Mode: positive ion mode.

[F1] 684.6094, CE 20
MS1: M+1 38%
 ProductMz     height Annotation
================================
   155.143         21 C10H19O+
   183.174         19 C12H23O+
   411.340         38
   412.341         17
   439.379         19 C27H51O4+
   467.373         19
   467.409         97 C29H55O4+
   468.411         46
   495.440        100 C31H59O4+
   496.452         30
-> Lipid: TG 38:0 (C41H78O6, [M+NH4]+). Only the total of carbons and double bonds is known. tR 6.6 min.

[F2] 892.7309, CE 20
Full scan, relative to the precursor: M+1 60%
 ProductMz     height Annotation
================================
   121.100          7
   261.217         14
   595.469         44 C39H63O4+
   596.473         24
   597.484        100 C39H65O4+
   598.488         45
   599.493          9
   875.710         16 C57H95O6+ loss of NH3
   876.712         12 C56H94NO6+ loss of CH4
   892.730         31 C57H98NO6+ (precursor)
-> Level 3: TG 54:8 | C57H94O6 | [M+NH4]+. tR 7.5 min.

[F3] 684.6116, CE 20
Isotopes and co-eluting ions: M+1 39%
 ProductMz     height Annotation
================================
   109.104          8
   239.234         15
   411.335         11
   411.357         20
   412.364          6
   467.404         60
   468.426          9
   469.422          8 C29H57O4+
   495.442        100 C31H59O4+
   496.421         10
-> Ion C41H82NO6+, likely [M+NH4]+ of C41H78O6; structure open. Likely class: Glycerolipids. tR 6.7 min.

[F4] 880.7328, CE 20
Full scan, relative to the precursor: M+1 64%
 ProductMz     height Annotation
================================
   121.103         27
   197.077         24
   261.220         22 C18H29O+
   335.270         19
   585.474        100 C37H63NO4+•
   586.481         41 C37H64NO4+
   595.449         27
   595.477         26 C39H63O4+
   864.712         19 C55H94NO6+ loss of CH4
   878.616         19
-> The ion is C56H98NO6+. tR 7.6 min.

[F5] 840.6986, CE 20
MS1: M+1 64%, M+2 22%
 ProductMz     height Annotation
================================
   121.102          9
   135.117          8
   261.226         29
   335.259          7 C21H35O3+
   543.429          7
   545.448        100 C34H59NO4+•
   546.459         21
   595.470         54 C39H63O4+
   596.471         15
   840.698         42 C53H94NO6+ (precursor)
-> The ion is C53H94NO6+. Likely class: Glycerolipids. tR 7.3 min.

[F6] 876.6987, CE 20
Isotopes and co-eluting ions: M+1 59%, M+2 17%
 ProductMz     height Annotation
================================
   135.119         14
   149.136         17
   263.232         10
   581.413         11
   581.447        100 C37H59NO4+•
   582.451         26
   595.468         67 C39H63O4+
   596.477         13 C39H64O4+•
   859.674         12
   860.698         12
-> The ion is C56H94NO6+. Likely class: Glycerolipids. tR 7.0 min.

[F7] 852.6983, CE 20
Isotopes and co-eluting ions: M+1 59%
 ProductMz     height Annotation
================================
   135.115         15
   261.217         13
   335.257         27 C21H35O3+
   557.456         72 C36H61O4+
   558.439         12
   558.465         13 C36H62O4+•
   595.471        100 C39H63O4+
   596.469         56 C38H62NO4+
   843.418         11
   852.697         39
-> The ion is C54H94NO6+. Likely class: Glycerolipids. tR 7.3 min.

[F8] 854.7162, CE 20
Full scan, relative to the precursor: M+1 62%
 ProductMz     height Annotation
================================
   163.146          7
   223.200         10
   261.226          9
   335.257         14 C21H35O3+
   557.449         26
   559.467         40
   560.476         13 C36H64O4+•
   597.483        100
   598.488         37
   854.720         20 C54H96NO6+ (precursor)
-> [M+NH4]+ of TG 51:6, C54H92O6 (rule-based lipid annotation). Sum composition; the individual chains are not resolved. tR 7.5 min.

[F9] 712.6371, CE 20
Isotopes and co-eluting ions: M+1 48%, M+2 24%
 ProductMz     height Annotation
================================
   109.103         10
   183.173          9 C12H23O+
   439.375         65 C27H51O4+
   440.375         14 C26H50NO4+
   467.397         12
   486.494         15
   495.437        100
   496.443         44
   497.441         10
   523.460         16
-> Level 3: TG 40:0 | C43H82O6 | [M+NH4]+. Only the total of carbons and double bonds is known. tR 7.1 min.

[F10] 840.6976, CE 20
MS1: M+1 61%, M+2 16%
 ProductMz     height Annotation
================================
   261.223         15 C18H29O+
   545.445        100 C34H59NO4+•
   546.454         54 C34H60NO4+
   547.459         14
   567.433         15
   568.440         14 C36H58NO4+
   573.466         13
   595.463         73 C38H61NO4+•
   596.460         33
   823.662         18
-> The ion is C53H94NO6+. Likely class: Glycerolipids. tR 7.3 min.

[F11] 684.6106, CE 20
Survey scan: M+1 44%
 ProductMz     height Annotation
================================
   183.182          9
   411.329         10
   411.352         33
   412.356          8
   440.354         23
   467.402         48
   467.422         45
   468.407         32 C28H54NO4+
   495.439        100 C31H59O4+
   496.438         37 C30H58NO4+
-> The ion is C41H82NO6+. Likely class: Glycerolipids. tR 6.6 min.

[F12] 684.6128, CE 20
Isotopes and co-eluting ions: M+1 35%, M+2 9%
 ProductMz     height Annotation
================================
   155.147         11
   183.174         10 C12H23O+
   411.344         42 C25H47O4+
   412.347         11
   467.406        100
   468.411         23
   495.420         17
   495.440         57 C31H59O4+
   496.441         27
   497.454         13 C31H61O4+
-> Lipid: TG 38:0 (C41H78O6, [M+NH4]+). Sum composition; the individual chains are not resolved. tR 6.6 min.

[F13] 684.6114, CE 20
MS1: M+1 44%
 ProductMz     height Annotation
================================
   411.342         36
   411.360         14
   412.349         15
   439.357         25
   467.407        100 C29H55O4+
   468.410         41
   468.431         16
   495.442         48 C31H59O4+
   496.441         20
   497.441         14
-> [M+NH4]+ of TG 38:0, C41H78O6 (rule-based lipid annotation). Only the total of carbons and double bonds is known. tR 6.6 min.

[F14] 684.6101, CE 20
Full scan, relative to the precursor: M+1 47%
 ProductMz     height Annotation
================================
   109.101         12   C8H13+
   155.140         25
   183.177          9
   411.349         50 C25H47O4+
   467.404         83
   468.399         14
   468.421         16
   495.439        100 C31H59O4+
   496.457         35
   641.552          9
-> [M+NH4]+ of TG 38:0, C41H78O6 (rule-based lipid annotation). tR 6.7 min.

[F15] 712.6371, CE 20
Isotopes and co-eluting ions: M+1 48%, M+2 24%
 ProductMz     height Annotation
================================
   109.100          9   C8H13+
   183.178          6
   439.374         33
   440.380         10
   467.410         10 C29H55O4+
   468.409          6
   495.437        100 C31H59O4+
   496.442         32
   497.442          6
   523.468          5 C33H63O4+
-> Level 3: TG 40:0 | C43H82O6 | [M+NH4]+. Only the total of carbons and double bonds is known. tR 7.1 min.

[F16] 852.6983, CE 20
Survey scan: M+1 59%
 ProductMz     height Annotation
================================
   121.103         15
   135.119         16
   335.255         30
   557.453         65 C36H61O4+
   558.459         21
   595.470        100 C39H63O4+
   596.468         29 C38H62NO4+
   596.490         17 C35H66NO6+
   597.457         13
   852.708         26 C54H94NO6+ (precursor)
-> The ion is C54H94NO6+. Likely class: Glycerolipids. tR 7.3 min.

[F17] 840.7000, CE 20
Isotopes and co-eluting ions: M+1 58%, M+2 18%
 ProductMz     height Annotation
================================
   149.130          7
   187.225          8
   261.219         16
   545.455        100 C35H61O4+
   546.456         34 C34H60NO4+
   547.464          6
   595.464         42 C38H61NO4+•
   596.477         20 C39H64O4+•
   823.669          7
   840.699         23 C53H94NO6+ (precursor)
-> The ion is C53H94NO6+. Likely class: Glycerolipids. tR 7.3 min.

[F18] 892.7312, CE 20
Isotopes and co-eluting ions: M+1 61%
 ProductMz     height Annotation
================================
   121.101          8
   261.220         15 C18H29O+
   595.468         48 C39H63O4+
   596.471         20
   597.483        100 C39H65O4+
   598.487         41
   599.491         13
   875.706         20
   876.710         11 C56H94NO6+ loss of CH4
   892.732         34 C57H98NO6+ (precursor)
-> The ion is C57H98NO6+. Likely class: Glycerolipids. tR 7.4 min.

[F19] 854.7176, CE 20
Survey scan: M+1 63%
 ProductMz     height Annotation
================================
   335.259         14 C21H35O3+
   337.275         13 C21H37O3+
   557.443         22 C35H59NO4+•
   558.462         16 C36H62O4+•
   559.464         33
   559.486         13
   560.467         25 C35H62NO4+
   597.485        100 C39H65O4+
   598.485         38
   837.685         13
-> The ion is C54H96NO6+. Likely class: Glycerolipids. tR 7.5 min.

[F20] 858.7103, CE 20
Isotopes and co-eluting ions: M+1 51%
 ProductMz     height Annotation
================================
   111.114          4
   135.117          6
   147.124         10
   161.130         10
   165.164          7  C12H21+
   315.311          5
   391.269         10 C20H39O7+
   397.382        100  C29H49+
   398.386         28
   409.301          6
-> Sitoindoside II, CCCCCCCCC=CCCCCCCCC(=O)OCC1OC(OC2CCC3(C)C(=CCC4C3CCC3(C)C(C(C)CCC(CC)C(C)C)CCC43)C2)C(O)C(O)C1O or a close isomer (C53H92O7, [M+NH4]+). Likely class: Steroids and steroid derivatives. tR 6.3 min.
Chance of each structure for C53H92O7 [M+NH4]+: 0.34 Sitoindoside II, CCCCCCCCC=CCCCCCCCC(=O)OCC1OC(OC2CCC3(C)C(=CCC4C3CCC3(C)C(C(C)CCC(CC)C(C)C)CCC43)C2)C(O)C(O)C1O | 0.66 not listed

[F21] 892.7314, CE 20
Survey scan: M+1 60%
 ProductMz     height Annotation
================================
   121.101          9
   261.220         15 C18H29O+
   595.469         49 C39H63O4+
   596.473         21
   597.484        100 C39H65O4+
   598.488         47
   599.493         13
   875.708         19 C57H95O6+ loss of NH3
   876.710         12 C56H94NO6+ loss of CH4
   892.734         32 C57H98NO6+ (precursor)
-> Level 3: TG 54:8 | C57H94O6 | [M+NH4]+. Sum composition; the individual chains are not resolved. tR 7.5 min.

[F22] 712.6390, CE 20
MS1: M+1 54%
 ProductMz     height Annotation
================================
   109.102          6   C8H13+
   137.138          3
   183.174          9 C12H23O+
   239.240          5
   439.373         32
   440.382         10
   468.396          4
   495.438        100 C31H59O4+
   496.439         30
   523.473          7 C33H63O4+
-> The ion is C43H86NO6+. Likely class: Glycerolipids. tR 7.1 min.

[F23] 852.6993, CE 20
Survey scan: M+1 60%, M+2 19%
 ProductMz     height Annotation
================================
   121.102         17
   135.119         10
   205.197         10
   335.256         23 C21H35O3+
   557.434         32
   557.459         41 C36H61O4+
   558.458         26
   595.466        100
   596.475         40
   852.705         24 C54H94NO6+ (precursor)
-> triacylglycerol; TG 51:7; C54H90O6; [M+NH4]+. tR 7.2 min.

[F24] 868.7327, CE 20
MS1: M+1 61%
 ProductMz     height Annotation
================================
   261.215         15
   571.464         44
   571.498         14
   572.467         35 C36H62NO4+
   573.487        100 C37H65O4+
   574.494         35 C37H66O4+•
   597.484         96 C39H65O4+
   598.493         37 C39H66O4+•
   851.703         18
   868.726         42
-> The ion is C55H98NO6+. Likely class: Glycerolipids. tR 7.6 min.

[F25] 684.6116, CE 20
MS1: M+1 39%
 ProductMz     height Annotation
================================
   109.098         19
   131.093        100
   156.149         13
   411.345         49 C25H47O4+
   412.355         20
   467.409         85 C29H55O4+
   469.392         36 C28H53O5+
   495.421         23
   495.448         85
   496.457         35
-> The ion is C41H82NO6+. Likely class: Glycerolipids. tR 6.7 min.

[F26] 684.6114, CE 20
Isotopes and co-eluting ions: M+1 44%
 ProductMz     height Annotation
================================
   155.145         10
   183.173         11 C12H23O+
   411.348         53 C25H47O4+
   412.326         16
   467.413        100
   468.406         16 C28H54NO4+
   468.422         17
   495.412         10
   495.443         52 C31H59O4+
   496.451         22
-> Lipid: TG 38:0 (C41H78O6, [M+NH4]+). Sum composition; the individual chains are not resolved. tR 6.6 min.

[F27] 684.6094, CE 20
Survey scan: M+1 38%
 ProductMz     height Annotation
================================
   109.100         14   C8H13+
   155.147         23
   411.330         34
   411.350         50 C25H47O4+
   439.367         11
   467.409        100 C29H55O4+
   468.391          7
   468.412         37
   495.439         67 C31H59O4+
   496.441         28
-> Lipid: TG 38:0 (C41H78O6, [M+NH4]+). tR 6.6 min.

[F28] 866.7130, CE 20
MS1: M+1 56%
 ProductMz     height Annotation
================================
   105.066         15
   571.463        100 C36H61NO4+•
   572.476         25 C37H64O4+•
   573.481         11
   595.461         44 C38H61NO4+•
   596.457          9
   597.473         13 C38H63NO4+•
   849.675         18
   850.688          9 C54H92NO6+ loss of CH4
   866.712         16
-> The ion is C55H96NO6+. Likely class: Glycerolipids. tR 7.3 min.

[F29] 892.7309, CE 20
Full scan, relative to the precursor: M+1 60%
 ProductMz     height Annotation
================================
   121.100          9
   261.218         18
   595.469         50 C39H63O4+
   596.474         16
   597.484        100 C39H65O4+
   598.486         48
   599.492         12
   875.705         20
   876.706         14 C56H94NO6+ loss of CH4
   892.731         34 C57H98NO6+ (precursor)
-> The ion is C57H98NO6+. Likely class: Glycerolipids. tR 7.5 min.

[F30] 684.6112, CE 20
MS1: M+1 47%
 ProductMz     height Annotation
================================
   109.106         11
   155.138         13
   411.345         46 C25H47O4+
   439.370         12
   467.383         12
   467.409         70 C29H55O4+
   467.526         15
   468.420         23
   495.430        100
   496.437         26 C30H58NO4+
-> The ion is C41H82NO6+. Likely class: Glycerolipids. tR 6.6 min.

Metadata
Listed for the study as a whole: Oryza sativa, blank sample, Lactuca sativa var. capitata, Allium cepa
Acquired on: Waters Xevo G2 Q-Tof
This injection: organism: Laurus nobilis; tissue: leaf
Title: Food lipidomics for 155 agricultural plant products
